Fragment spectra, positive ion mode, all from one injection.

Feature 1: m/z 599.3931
strong (>30%): 81.0704 [C6H9+] 93.0702 [C7H9+] 95.0859 [C7H11+] 105.0701 [C8H9+] 107.0858 [C8H11+] 205.0858 [C12H13O3+] 223.0962 [C12H15O4+] 345.2061 [C21H29O4+]
medium (5-30%): 55.0550 [C4H7+] 67.0549 [C5H7+] 69.0706 [C5H9+] 79.0548 [C6H7+] 89.0602 91.0547 [C7H7+] 109.1013 [C8H13+] 119.0855 [C9H11+] 121.1014 [C9H13+] 123.1170 [C9H15+] 133.1010 [C10H13+] 135.1166 [C10H15+] 145.1012 [C11H13+] 147.1166 [C11H15+] 165.0547 [C9H9O3+] 177.0910 [C11H13O2+] 201.1637 [C15H21+] 203.1790 [C15H23+] 219.1741 [C15H23O+] 237.1850 [C15H25O2+]
-> Likely formula C36H54O7 ([M+H]+, ion C36H55O7+). Estimated probability 0.74. CE 27.5.

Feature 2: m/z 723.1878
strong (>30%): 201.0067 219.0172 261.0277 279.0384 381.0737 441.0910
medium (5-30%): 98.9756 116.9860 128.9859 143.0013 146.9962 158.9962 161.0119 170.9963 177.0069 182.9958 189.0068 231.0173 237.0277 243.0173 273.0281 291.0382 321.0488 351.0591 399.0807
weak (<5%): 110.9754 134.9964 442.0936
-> Not annotated. CE 27.5.

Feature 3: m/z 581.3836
strong (>30%): 67.0550 [C5H7+] 69.0706 [C5H9+] 79.0547 [C6H7+] 81.0705 [C6H9+] 91.0546 [C7H7+] 93.0703 [C7H9+] 95.0860 [C7H11+] 105.0702 [C8H9+] 107.0858 [C8H11+] 109.1014 [C8H13+] 119.0857 [C9H11+] 121.1012 [C9H13+] 123.1169 [C9H15+] 133.1011 [C10H13+] 135.1168 [C10H15+] 145.1010 [C11H13+] 159.1170 [C12H15+] 165.0548 [C9H9O3+] 201.1638 [C15H21+] 205.0858 [C12H13O3+] 219.1744 [C15H23O+] 223.0960 [C12H15O4+] 237.1848 [C15H25O2+] 345.2057 [C21H29O4+] 441.2627 [C27H37O5+] 563.3718 [C36H51O5+ (loss of H2O)] 581.3860 [C36H53O6+ precursor]
medium (5-30%): 343.1900 [C21H27O4+]
-> Ion formula C36H53O6+; adduct and structure open. Estimated probability 0.99. CE 27.5.

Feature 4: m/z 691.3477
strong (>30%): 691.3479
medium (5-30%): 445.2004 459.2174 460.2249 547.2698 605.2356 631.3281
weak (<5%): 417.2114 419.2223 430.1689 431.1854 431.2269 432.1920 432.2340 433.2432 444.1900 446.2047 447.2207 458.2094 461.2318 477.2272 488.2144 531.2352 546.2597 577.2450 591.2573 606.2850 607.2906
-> Unassigned. CE 27.5.

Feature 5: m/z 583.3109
strong (>30%): 67.0550 [C5H7+] 81.0341 [C5H5O+] 109.1014 [C8H13+] 211.1327 [C12H19O3+] 583.3108 [C30H47O11+ precursor]
medium (5-30%): 55.0550 [C4H7+] 69.0342 [C4H5O+] 79.0549 [C6H7+] 81.0704 [C6H9+] 83.0497 [C5H7O+] 83.0861 [C6H11+] 85.0290 [C4H5O2+] 91.0547 [C7H7+] 93.0704 [C7H9+] 95.0495 [C6H7O+] 95.0859 [C7H11+] 97.0288 [C5H5O2+] 105.0702 [C8H9+] 107.0857 [C8H11+] 109.0287 [C6H5O2+] 111.0444 [C6H7O2+] 119.0857 [C9H11+] 173.1171 [C9H17O3+] 193.1223 [C12H17O2+] 229.1431 [C12H21O4+] 267.1589 [C15H23O4+] 355.1747 [C18H27O7+] 439.2684 [C24H39O7+]
-> Ion formula C30H47O11+; adduct and structure open. Estimated probability 0.99. CE 27.5.

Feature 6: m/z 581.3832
strong (>30%): 69.0705 [C5H9+] 81.0705 [C6H9+] 93.0704 [C7H9+] 95.0859 [C7H11+] 105.0701 [C8H9+] 107.0858 [C8H11+] 109.1013 [C8H13+] 119.0857 [C9H11+] 121.1013 [C9H13+] 123.1169 [C9H15+] 133.1010 [C10H13+] 135.1166 [C10H15+] 145.1010 [C11H13+] 153.0544 [C8H9O3+] 165.0546 [C9H9O3+] 201.1635 [C15H21+] 205.0857 [C12H13O3+] 219.1740 [C15H23O+] 223.0962 [C12H15O4+] 345.2061 [C21H29O4+] 371.2213 [C23H31O4+] 441.2628 [C27H37O5+] 563.3721 [C36H51O5+ (loss of H2O)]
medium (5-30%): 67.0549 [C5H7+] 91.0545 [C7H7+] 159.1168 [C12H15+] 237.1117 [C13H17O4+] 287.1638 [C18H23O3+]
-> Ion formula C36H53O6+; adduct and structure open. Estimated probability 0.99. CE 27.5.

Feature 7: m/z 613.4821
strong (>30%): 613.4819 [C39H65O5+ precursor]
medium (5-30%): 55.0551 [C4H7+] 67.0550 [C5H7+] 69.0706 [C5H9+] 79.0549 [C6H7+] 81.0705 [C6H9+] 83.0861 [C6H11+] 91.0547 [C7H7+] 93.0703 [C7H9+] 95.0860 [C7H11+] 105.0702 [C8H9+] 107.0857 [C8H11+] 109.1015 [C8H13+] 117.0701 [C9H9+] 119.0857 [C9H11+] 121.1013 [C9H13+] 131.0855 [C10H11+] 133.1011 [C10H13+] 143.0855 [C11H11+] 145.1011 [C11H13+] 147.1165 [C11H15+] 157.1011 [C12H13+] 159.1169 [C12H15+] 161.1324 [C12H17+] 187.1480 [C14H19+] 201.1637 [C15H21+] 521.4355 [C36H57O2+ (loss of C3H8O3)] 595.4714 [C39H63O4+ (loss of H2O)]
-> Likely formula C39H64O5 ([M+H]+, ion C39H65O5+). Estimated probability 0.96. CE 27.5.

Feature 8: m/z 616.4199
strong (>30%): 69.0707 [C5H9+] 81.0705 [C6H9+] 95.0859 [C7H11+] 105.0703 [C8H9+] 119.0857 [C9H11+] 123.1169 [C9H15+] 147.1166 [C11H15+] 203.1795 [C15H23+] 267.1590 [C15H23O4+] 339.2893 [C21H39O3+] 531.4040 [C33H55O5+ (loss of C3H3NO2)]
medium (5-30%): 55.0549 [C4H7+] 57.0705 [C4H9+] 67.0550 [C5H7+] 79.0548 [C6H7+] 81.0341 [C5H5O+] 83.0862 [C6H11+] 91.0547 [C7H7+] 93.0700 [C7H9+] 107.0859 [C8H11+] 109.1014 [C8H13+] 121.1012 [C9H13+] 133.1012 [C10H13+] 135.1168 [C10H15+] 145.1007 [C11H13+] 201.1635 [C15H21+] 223.0963 [C12H15O4+] 343.1900 [C21H27O4+]
-> Likely formula C36H54O7 ([M+NH4]+, ion C36H58NO7+). Estimated probability 0.96. CE 27.5.

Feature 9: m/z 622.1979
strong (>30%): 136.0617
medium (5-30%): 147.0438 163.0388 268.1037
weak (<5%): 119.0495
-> No confident match or formula. CE 27.5.

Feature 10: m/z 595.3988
strong (>30%): 81.0704 [C6H9+] 93.0704 [C7H9+] 95.0859 [C7H11+] 105.0702 [C8H9+] 107.0858 [C8H11+] 109.1015 [C8H13+] 119.0857 [C9H11+] 121.1012 [C9H13+] 123.1168 [C9H15+] 135.1167 [C10H15+] 145.1011 [C11H13+] 159.1166 [C12H15+] 201.1637 [C15H21+] 219.1017 [C13H15O3+] 219.1740 [C15H23O+] 237.1119 [C13H17O4+] 455.2788 [C28H39O5+] 577.3879 [C37H53O5+ (loss of H2O)]
medium (5-30%): 57.0707 [C4H9+] 67.0549 [C5H7+] 69.0705 [C5H9+] 79.0550 [C6H7+] 91.0547 [C7H7+] 131.0855 [C10H11+] 133.1014 [C10H13+] 165.0546 [C9H9O3+] 191.1793 [C14H23+] 203.1794 [C15H23+]
-> Ion formula C37H55O6+; adduct and structure open. Estimated probability 0.99. CE 27.5.

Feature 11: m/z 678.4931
strong (>30%): 67.0550 [C5H7+] 69.0706 [C5H9+] 71.0862 [C5H11+] 79.0549 [C6H7+] 81.0704 [C6H9+] 91.0547 [C7H7+] 93.0703 [C7H9+] 95.0860 [C7H11+] 107.0858 [C8H11+] 135.1167 [C10H15+] 179.1429 [C12H19O+] 277.2159 [C18H29O2+] 293.2108 [C18H29O3+] 351.2527 [C21H35O4+] 367.2479 [C21H35O5+] 643.4562 [C39H63O7+ (loss of H2O + NH3)]
medium (5-30%): 55.0550 [C4H7+] 83.0498 [C5H7O+] 95.0496 [C6H7O+] 99.0809 [C6H11O+] 105.0702 [C8H9+] 107.0496 [C7H7O+] 109.1013 [C8H13+] 119.0857 [C9H11+] 121.1014 [C9H13+] 133.1012 [C10H13+] 151.1116 [C10H15O+] 184.0731 [C9H12O4+•]
-> Likely formula C39H64O8 ([M+NH4]+, ion C39H68NO8+). Likely class: Fatty Acyls. Estimated probability 0.96. CE 27.5.

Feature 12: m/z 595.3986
strong (>30%): 57.0706 [C4H9+] 69.0707 [C5H9+] 79.0548 [C6H7+] 81.0705 [C6H9+] 91.0546 [C7H7+] 93.0704 [C7H9+] 95.0860 [C7H11+] 105.0702 [C8H9+] 107.0858 [C8H11+] 109.1014 [C8H13+] 119.0858 [C9H11+] 121.1012 [C9H13+] 123.1169 [C9H15+] 135.1167 [C10H15+] 145.1011 [C11H13+] 163.1482 [C12H19+] 181.1588 [C12H21O+] 201.1636 [C15H21+] 219.1016 [C13H15O3+] 237.1119 [C13H17O4+] 357.2059 [C22H29O4+] 577.3884 [C37H53O5+ (loss of H2O)]
medium (5-30%): 67.0550 [C5H7+] 131.0853 [C10H11+] 133.1012 [C10H13+] 359.2221 [C22H31O4+] 455.2802 [C28H39O5+] 595.3925
-> Likely formula C37H54O6 ([M+H]+, ion C37H55O6+). Estimated probability 0.84. CE 27.5.

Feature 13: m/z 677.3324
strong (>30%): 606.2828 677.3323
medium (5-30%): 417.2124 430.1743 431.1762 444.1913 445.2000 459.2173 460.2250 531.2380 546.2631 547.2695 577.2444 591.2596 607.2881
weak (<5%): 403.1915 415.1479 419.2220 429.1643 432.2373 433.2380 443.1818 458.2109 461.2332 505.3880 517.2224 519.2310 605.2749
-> Unknown. CE 27.5.

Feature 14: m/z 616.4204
strong (>30%): 81.0705 [C6H9+] 95.0859 [C7H11+] 105.0702 [C8H9+] 109.1014 [C8H13+] 119.0857 [C9H11+] 123.1169 [C9H15+] 147.1166 [C11H15+] 203.1793 [C15H23+]
medium (5-30%): 67.0549 [C5H7+] 69.0706 [C5H9+] 79.0548 [C6H7+] 91.0546 [C7H7+] 93.0703 [C7H9+] 107.0857 [C8H11+] 121.1014 [C9H13+] 133.1010 [C10H13+] 135.1168 [C10H15+] 145.1013 [C11H13+] 161.1322 [C12H17+] 167.0703 [C9H11O3+] 169.0493 [C8H9O4+] 201.1633 [C15H21+] 205.0856 [C12H13O3+] 219.1742 [C15H23O+] 223.0961 [C12H15O4+] 227.0909 [C11H15O5+] 343.1900 [C21H27O4+] 547.3773
-> Likely formula C36H54O7 ([M+NH4]+, ion C36H58NO7+). Estimated probability 0.95. CE 27.5.

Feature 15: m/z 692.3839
strong (>30%): 67.0550 [C5H7+] 79.0548 [C6H7+] 81.0704 [C6H9+] 91.0547 [C7H7+] 93.0703 [C7H9+] 107.0858 [C8H11+] 269.1743 [C15H25O4+] 301.1642 [C15H25O6+] 423.2734 [C24H39O6+] 495.2946 [C27H43O8+]
medium (5-30%): 55.0550 [C4H7+] 57.0343 [C3H5O+] 69.0705 [C5H9+] 81.0341 [C5H5O+] 83.0497 [C5H7O+] 83.0861 [C6H11+] 95.0495 [C6H7O+] 95.0859 [C7H11+] 109.1014 [C8H13+] 121.1013 [C9H13+] 125.0959 [C8H13O+] 129.0545 [C6H9O3+] 133.1011 [C10H13+] 149.1323 [C11H17+] 195.1377 [C12H19O2+] 199.1328 [C11H19O3+] 283.1538 [C15H23O5+] 477.2841
-> Likely formula C33H54O14 ([M+NH4]+, ion C33H58NO14+). Estimated probability 0.94. CE 27.5.

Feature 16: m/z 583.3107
strong (>30%): 67.0549 [C5H7+] 81.0340 [C5H5O+] 81.0704 [C6H9+] 109.1014 [C8H13+] 211.1326 [C12H19O3+] 583.3100 [C30H47O11+ precursor]
medium (5-30%): 55.0550 [C4H7+] 69.0342 [C4H5O+] 79.0548 [C6H7+] 83.0497 [C5H7O+] 83.0861 [C6H11+] 85.0289 [C4H5O2+] 91.0547 [C7H7+] 93.0703 [C7H9+] 95.0495 [C6H7O+] 97.0288 [C5H5O2+] 97.1016 [C7H13+] 105.0702 [C8H9+] 109.0287 [C6H5O2+] 111.0442 [C6H7O2+] 119.0857 [C9H11+] 173.1172 [C9H17O3+] 193.1221 [C12H17O2+] 229.1433 [C12H21O4+] 421.2580 [C24H37O6+] 439.2680 [C24H39O7+] 505.2794 [C28H41O8+ (loss of C2H6O3)] 565.2984
-> Ion formula C30H47O11+; adduct and structure open. Estimated probability 0.99. CE 27.5.

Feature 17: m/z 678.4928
strong (>30%): 67.0550 [C5H7+] 71.0862 [C5H11+] 79.0548 [C6H7+] 81.0704 [C6H9+] 91.0547 [C7H7+] 93.0703 [C7H9+] 95.0859 [C7H11+] 107.0858 [C8H11+] 135.1168 [C10H15+] 179.1429 [C12H19O+] 277.2159 [C18H29O2+] 293.2106 [C18H29O3+] 351.2521 [C21H35O4+] 367.2476 [C21H35O5+] 643.4557 [C39H63O7+ (loss of H2O + NH3)]
medium (5-30%): 55.0550 [C4H7+] 69.0706 [C5H9+] 83.0861 [C6H11+] 95.0497 [C6H7O+] 99.0809 [C6H11O+] 105.0701 [C8H9+] 109.1015 [C8H13+] 119.0856 [C9H11+] 121.1012 [C9H13+] 133.1012 [C10H13+] 151.1114 [C10H15O+] 184.0733 [C9H12O4+•] 644.4598
-> Likely formula C39H64O8 ([M+NH4]+, ion C39H68NO8+). Estimated probability 0.96. CE 27.5.

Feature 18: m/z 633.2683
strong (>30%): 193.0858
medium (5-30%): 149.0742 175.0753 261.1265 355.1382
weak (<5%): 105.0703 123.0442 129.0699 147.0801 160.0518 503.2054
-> Unknown. CE 27.5.

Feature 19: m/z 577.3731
strong (>30%): 55.0550 [C4H7+] 67.0550 [C5H7+] 79.0549 [C6H7+] 81.0341 [C5H5O+] 81.0705 [C6H9+] 83.0861 [C6H11+] 91.0547 [C7H7+] 93.0703 [C7H9+] 95.0496 [C6H7O+] 95.0859 [C7H11+] 105.0702 [C8H9+] 107.0858 [C8H11+] 119.0857 [C9H11+] 131.0856 [C10H11+] 133.1012 [C10H13+] 147.1167 [C11H15+] 193.1223 [C12H17O2+] 211.1325 [C12H19O3+] 267.1588 [C15H23O4+] 275.2005 [C18H27O2+] 285.1697 [C15H25O5+] 349.2369 [C21H33O4+] 559.3624 [C33H51O7+ (loss of H2O)] 577.3735 [C33H53O8+ precursor]
medium (5-30%): 69.0706 [C5H9+] 121.1013 [C9H13+] 145.1010 [C11H13+] 541.3519 [C33H49O6+ (loss of 2 H2O)]
-> Ion formula C33H53O8+; adduct and structure open. Estimated probability 0.96. CE 27.5.

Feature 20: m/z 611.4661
strong (>30%): 67.0549 [C5H7+] 79.0548 [C6H7+] 81.0704 [C6H9+] 93.0703 [C7H9+] 95.0859 [C7H11+] 105.0701 [C8H9+] 611.4662 [C39H63O5+ precursor]
medium (5-30%): 55.0550 [C4H7+] 69.0706 [C5H9+] 91.0546 [C7H7+] 107.0857 [C8H11+] 109.1015 [C8H13+] 117.0700 [C9H9+] 119.0856 [C9H11+] 121.1013 [C9H13+] 131.0854 [C10H11+] 133.1011 [C10H13+] 135.1167 [C10H15+] 143.0854 [C11H11+] 145.1011 [C11H13+] 147.1167 [C11H15+] 159.1168 [C12H15+] 161.1323 [C12H17+] 171.1166 [C13H15+] 173.1322 [C13H17+] 259.2054 [C18H27O+] 333.2421 [C21H33O3+] 335.2580 [C21H35O3+]
-> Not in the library, but it fragments like DG 36:6 offset by -2.0157 = -H2. 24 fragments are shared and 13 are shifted. So [M+H]+ of C39H62O5. Reads as two fewer hydrogens (one more ring or double bond). The formula is firmer than the structure. CE 27.5.

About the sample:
Organism listed for the study: Hypericum longistylum
MS platform: Q Exactive
Data set: Reference metabolome of Hypericum longistylum, several tissues, redundant spectra removed
